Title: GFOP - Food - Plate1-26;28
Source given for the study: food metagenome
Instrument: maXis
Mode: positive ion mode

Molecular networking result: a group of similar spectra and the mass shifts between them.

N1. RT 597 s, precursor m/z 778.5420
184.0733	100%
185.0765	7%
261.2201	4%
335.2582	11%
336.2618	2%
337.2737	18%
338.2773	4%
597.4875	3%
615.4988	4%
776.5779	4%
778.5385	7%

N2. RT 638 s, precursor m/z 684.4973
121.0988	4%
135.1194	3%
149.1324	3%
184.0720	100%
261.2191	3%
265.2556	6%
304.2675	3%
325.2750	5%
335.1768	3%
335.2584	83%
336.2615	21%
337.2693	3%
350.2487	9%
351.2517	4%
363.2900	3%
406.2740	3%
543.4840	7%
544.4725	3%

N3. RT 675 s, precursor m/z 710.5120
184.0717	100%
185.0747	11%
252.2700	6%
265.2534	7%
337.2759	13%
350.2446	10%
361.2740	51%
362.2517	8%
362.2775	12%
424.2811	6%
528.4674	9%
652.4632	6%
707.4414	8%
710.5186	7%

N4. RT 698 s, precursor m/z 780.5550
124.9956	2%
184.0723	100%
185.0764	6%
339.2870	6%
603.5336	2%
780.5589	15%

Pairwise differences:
N4 = N1 +H2 (2.0130)
N1 = N2 +C6H6O (94.0447)
N3 = N2 +C2H2 (26.0148)

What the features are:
N1: Fragments are those of a phosphatidylcholine. Mass fits PC 36:6, C44H76NO8P, as [M+H]+.
N4: Level 3: PC 36:5 | C44H78NO8P | [M+H]+.
N2: Composition C38H71NO7P+; not identified further. Class: Glycerophospholipids. (p = 0.99)
N3: Lipid: PC O-32:5 (C40H72NO7P, [M+H]+).
